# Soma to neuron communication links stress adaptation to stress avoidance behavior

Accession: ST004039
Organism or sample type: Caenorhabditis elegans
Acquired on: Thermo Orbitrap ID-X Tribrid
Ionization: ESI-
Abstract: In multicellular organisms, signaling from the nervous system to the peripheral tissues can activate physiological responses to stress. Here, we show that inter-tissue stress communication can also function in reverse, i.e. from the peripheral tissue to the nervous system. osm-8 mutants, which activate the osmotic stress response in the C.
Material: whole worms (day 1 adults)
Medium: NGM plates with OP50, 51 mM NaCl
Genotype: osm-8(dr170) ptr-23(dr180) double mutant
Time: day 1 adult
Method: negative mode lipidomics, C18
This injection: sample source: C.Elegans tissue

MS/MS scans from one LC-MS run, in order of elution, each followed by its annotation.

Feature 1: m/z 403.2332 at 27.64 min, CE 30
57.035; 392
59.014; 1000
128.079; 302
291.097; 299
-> Ion formula C20H35O8-; adduct and structure open.
Assigned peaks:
  m/z 59.014 C2H3O2-
  m/z 57.035 C3H5O-

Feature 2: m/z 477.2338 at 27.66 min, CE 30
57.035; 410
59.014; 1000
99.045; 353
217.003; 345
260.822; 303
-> Ion formula C22H37O11-; adduct and structure open.
Assigned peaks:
  m/z 99.045 C5H7O2-
  m/z 59.014 C2H3O2-
  m/z 57.035 C3H5O-

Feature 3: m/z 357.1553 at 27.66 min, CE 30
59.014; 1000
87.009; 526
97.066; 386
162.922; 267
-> Ion formula C17H25O8-; adduct and structure open.
Assigned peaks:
  m/z 97.066 C6H9O-
  m/z 87.009 C3H3O3-
  m/z 59.014 C2H3O2-

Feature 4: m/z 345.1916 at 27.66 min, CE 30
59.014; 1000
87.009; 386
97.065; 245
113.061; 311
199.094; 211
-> Ion formula C17H29O7-; adduct and structure open.
Assigned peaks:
  m/z 113.061 C6H9O2-
  m/z 97.065 C6H9O-
  m/z 87.009 C3H3O3-
  m/z 59.014 C2H3O2-

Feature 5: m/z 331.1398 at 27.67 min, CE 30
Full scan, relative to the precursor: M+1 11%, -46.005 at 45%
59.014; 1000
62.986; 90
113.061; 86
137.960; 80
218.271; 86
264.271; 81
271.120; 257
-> Ion formula C15H23O8-; adduct and structure open.
Assigned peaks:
  m/z 113.061 C6H9O2-
  m/z 59.014 C2H3O2-

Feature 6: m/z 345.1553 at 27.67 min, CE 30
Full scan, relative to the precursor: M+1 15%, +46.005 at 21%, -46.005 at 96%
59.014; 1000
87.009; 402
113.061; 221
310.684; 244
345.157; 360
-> Ion formula C16H25O8-; adduct and structure open.
Assigned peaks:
  m/z 345.157 precursor
  m/z 113.061 C6H9O2-
  m/z 87.009 C3H3O3-
  m/z 59.014 C2H3O2-

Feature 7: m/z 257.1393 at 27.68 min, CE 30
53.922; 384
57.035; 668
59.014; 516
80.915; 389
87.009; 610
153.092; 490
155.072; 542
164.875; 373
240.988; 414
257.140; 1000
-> Ion formula C13H21O5-; adduct and structure open.
Assigned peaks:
  m/z 257.140 precursor
  m/z 155.072 C8H11O3-
  m/z 153.092 C9H13O2-
  m/z 87.009 C3H3O3-
  m/z 59.014 C2H3O2-
  m/z 57.035 C3H5O-

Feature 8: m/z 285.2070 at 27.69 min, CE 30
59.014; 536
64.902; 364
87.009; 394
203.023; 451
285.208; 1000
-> Ion formula C16H29O4-; adduct and structure open.
Assigned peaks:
  m/z 285.208 precursor
  m/z 87.009 C3H3O3-
  m/z 59.014 C2H3O2-

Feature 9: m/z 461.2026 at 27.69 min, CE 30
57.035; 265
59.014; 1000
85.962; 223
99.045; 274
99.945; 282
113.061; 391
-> Ion formula C21H33O11-; adduct and structure open.
Assigned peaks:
  m/z 113.061 C6H9O2-
  m/z 99.045 C5H7O2-
  m/z 59.014 C2H3O2-
  m/z 57.035 C3H5O-

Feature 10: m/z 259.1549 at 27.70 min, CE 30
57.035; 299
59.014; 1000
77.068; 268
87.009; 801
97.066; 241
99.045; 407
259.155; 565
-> Ion formula C13H23O5-; adduct and structure open.
Assigned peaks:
  m/z 259.155 precursor
  m/z 99.045 C5H7O2-
  m/z 97.066 C6H9O-
  m/z 87.009 C3H3O3-
  m/z 59.014 C2H3O2-
  m/z 57.035 C3H5O-

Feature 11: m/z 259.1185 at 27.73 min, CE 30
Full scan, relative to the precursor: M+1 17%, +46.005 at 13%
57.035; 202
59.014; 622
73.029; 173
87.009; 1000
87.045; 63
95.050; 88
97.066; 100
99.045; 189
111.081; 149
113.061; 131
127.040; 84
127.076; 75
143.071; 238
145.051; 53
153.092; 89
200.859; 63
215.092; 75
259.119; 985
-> Ion formula C12H19O6-; adduct and structure open.
Assigned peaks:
  m/z 259.119 precursor
  m/z 215.092 C10H15O5- loss of C2H4O
  m/z 153.092 C9H13O2-
  m/z 145.051 C6H9O4-
  m/z 143.071 C7H11O3-
  m/z 127.076 C7H11O2-
  m/z 127.040 C6H7O3-
  m/z 113.061 C6H9O2-
  m/z 111.081 C7H11O-
  m/z 99.045 C5H7O2-
  m/z 97.066 C6H9O-
  m/z 95.050 C6H7O-
  m/z 87.045 C4H7O2-
  m/z 87.009 C3H3O3-
  m/z 73.029 C3H5O2-
  m/z 59.014 C2H3O2-
  m/z 57.035 C3H5O-

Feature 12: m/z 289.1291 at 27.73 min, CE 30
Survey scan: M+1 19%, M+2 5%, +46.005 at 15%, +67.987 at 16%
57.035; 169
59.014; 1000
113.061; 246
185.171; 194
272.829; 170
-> Tentative composition C13H21O7-.
Assigned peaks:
  m/z 113.061 C6H9O2-
  m/z 59.014 C2H3O2-
  m/z 57.035 C3H5O-

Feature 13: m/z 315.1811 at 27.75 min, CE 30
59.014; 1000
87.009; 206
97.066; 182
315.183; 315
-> Ion formula C16H27O6-; adduct and structure open.
Assigned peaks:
  m/z 315.183 precursor
  m/z 97.066 C6H9O-
  m/z 87.009 C3H3O3-
  m/z 59.014 C2H3O2-

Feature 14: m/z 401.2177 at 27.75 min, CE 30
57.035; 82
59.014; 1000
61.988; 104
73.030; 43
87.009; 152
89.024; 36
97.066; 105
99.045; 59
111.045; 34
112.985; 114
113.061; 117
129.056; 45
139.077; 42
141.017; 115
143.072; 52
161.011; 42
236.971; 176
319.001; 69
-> Ion formula C20H33O8-; adduct and structure open.
Assigned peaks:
  m/z 143.072 C7H11O3-
  m/z 139.077 C8H11O2-
  m/z 129.056 C6H9O3-
  m/z 113.061 C6H9O2-
  m/z 99.045 C5H7O2-
  m/z 97.066 C6H9O-
  m/z 87.009 C3H3O3-
  m/z 73.030 C3H5O2-
  m/z 59.014 C2H3O2-
  m/z 57.035 C3H5O-

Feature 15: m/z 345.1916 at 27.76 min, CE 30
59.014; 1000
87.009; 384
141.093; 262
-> Ion formula C17H29O7-; adduct and structure open.
Assigned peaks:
  m/z 141.093 C8H13O2-
  m/z 87.009 C3H3O3-
  m/z 59.014 C2H3O2-

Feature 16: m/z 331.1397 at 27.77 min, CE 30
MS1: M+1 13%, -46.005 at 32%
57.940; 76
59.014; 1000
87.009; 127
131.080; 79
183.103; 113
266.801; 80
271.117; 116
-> Ion formula C15H23O8-; adduct and structure open.
Assigned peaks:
  m/z 183.103 C10H15O3-
  m/z 87.009 C3H3O3-
  m/z 59.014 C2H3O2-

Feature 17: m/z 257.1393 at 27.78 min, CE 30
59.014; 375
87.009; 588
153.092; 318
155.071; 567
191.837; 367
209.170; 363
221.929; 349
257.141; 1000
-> Ion formula C13H21O5-; adduct and structure open.
Assigned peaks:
  m/z 257.141 precursor
  m/z 155.071 C8H11O3-
  m/z 153.092 C9H13O2-
  m/z 87.009 C3H3O3-
  m/z 59.014 C2H3O2-

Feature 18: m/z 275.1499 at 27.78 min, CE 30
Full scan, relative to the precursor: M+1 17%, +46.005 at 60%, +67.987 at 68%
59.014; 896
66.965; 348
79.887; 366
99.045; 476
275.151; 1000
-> Ion formula C13H23O6-; adduct and structure open.
Assigned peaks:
  m/z 275.151 precursor
  m/z 99.045 C5H7O2-
  m/z 59.014 C2H3O2-

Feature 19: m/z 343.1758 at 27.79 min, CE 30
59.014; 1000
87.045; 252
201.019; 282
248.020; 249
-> Ion formula C17H27O7-; adduct and structure open.
Assigned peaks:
  m/z 87.045 C4H7O2-
  m/z 59.014 C2H3O2-

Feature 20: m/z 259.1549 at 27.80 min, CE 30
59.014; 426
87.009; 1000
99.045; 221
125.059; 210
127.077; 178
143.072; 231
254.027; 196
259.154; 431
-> Ion formula C13H23O5-; adduct and structure open.
Assigned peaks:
  m/z 259.154 precursor
  m/z 143.072 C7H11O3-
  m/z 127.077 C7H11O2-
  m/z 99.045 C5H7O2-
  m/z 87.009 C3H3O3-
  m/z 59.014 C2H3O2-

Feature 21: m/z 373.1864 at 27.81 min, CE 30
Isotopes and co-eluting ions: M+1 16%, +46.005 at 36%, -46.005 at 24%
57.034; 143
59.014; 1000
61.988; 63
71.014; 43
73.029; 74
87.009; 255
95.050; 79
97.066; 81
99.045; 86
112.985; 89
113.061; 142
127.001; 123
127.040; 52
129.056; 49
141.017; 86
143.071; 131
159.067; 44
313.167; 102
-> Ion formula C18H29O8-; adduct and structure open.
Assigned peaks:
  m/z 159.067 C7H11O4-
  m/z 143.071 C7H11O3-
  m/z 129.056 C6H9O3-
  m/z 127.040 C6H7O3-
  m/z 113.061 C6H9O2-
  m/z 99.045 C5H7O2-
  m/z 97.066 C6H9O-
  m/z 95.050 C6H7O-
  m/z 87.009 C3H3O3-
  m/z 73.029 C3H5O2-
  m/z 71.014 C3H3O2-
  m/z 59.014 C2H3O2-
  m/z 57.034 C3H5O-

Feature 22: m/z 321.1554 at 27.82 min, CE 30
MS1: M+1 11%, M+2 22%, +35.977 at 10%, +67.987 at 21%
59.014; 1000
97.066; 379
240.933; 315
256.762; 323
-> Ion formula C14H25O8-; adduct and structure open.
Assigned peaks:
  m/z 97.066 C6H9O-
  m/z 59.014 C2H3O2-

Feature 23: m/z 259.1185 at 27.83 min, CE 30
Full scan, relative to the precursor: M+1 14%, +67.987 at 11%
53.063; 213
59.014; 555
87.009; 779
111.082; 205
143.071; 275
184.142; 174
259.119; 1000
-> Ion formula C12H19O6-; adduct and structure open.
Assigned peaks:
  m/z 259.119 precursor
  m/z 143.071 C7H11O3-
  m/z 111.082 C7H11O-
  m/z 87.009 C3H3O3-
  m/z 59.014 C2H3O2-

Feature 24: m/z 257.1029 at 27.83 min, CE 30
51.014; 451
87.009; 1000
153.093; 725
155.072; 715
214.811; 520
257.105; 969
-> Ion formula C12H17O6-; adduct and structure open.
Assigned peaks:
  m/z 257.105 precursor
  m/z 155.072 C8H11O3-
  m/z 153.093 C9H13O2-
  m/z 87.009 C3H3O3-

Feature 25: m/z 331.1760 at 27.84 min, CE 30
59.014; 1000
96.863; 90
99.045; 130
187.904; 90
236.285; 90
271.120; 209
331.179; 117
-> Ion formula C16H27O7-; adduct and structure open.
Assigned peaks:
  m/z 331.179 precursor
  m/z 99.045 C5H7O2-
  m/z 59.014 C2H3O2-

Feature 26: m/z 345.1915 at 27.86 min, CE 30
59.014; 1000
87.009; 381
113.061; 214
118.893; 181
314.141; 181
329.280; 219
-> Ion formula C17H29O7-; adduct and structure open.
Assigned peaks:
  m/z 113.061 C6H9O2-
  m/z 87.009 C3H3O3-
  m/z 59.014 C2H3O2-

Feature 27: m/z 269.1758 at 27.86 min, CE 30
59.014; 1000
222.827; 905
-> Ion formula C15H25O4-; adduct and structure open. Another ion of the same compound would help confirm this.
Assigned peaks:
  m/z 59.014 C2H3O2-

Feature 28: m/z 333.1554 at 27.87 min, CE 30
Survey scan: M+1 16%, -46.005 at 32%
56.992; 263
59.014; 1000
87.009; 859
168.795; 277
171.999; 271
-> Ion formula C15H25O8-; adduct and structure open.
Assigned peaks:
  m/z 87.009 C3H3O3-
  m/z 59.014 C2H3O2-

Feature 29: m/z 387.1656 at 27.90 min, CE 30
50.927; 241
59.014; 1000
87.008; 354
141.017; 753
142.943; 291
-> Ion formula C18H27O9-; adduct and structure open.
Assigned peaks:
  m/z 87.008 C3H3O3-
  m/z 59.014 C2H3O2-
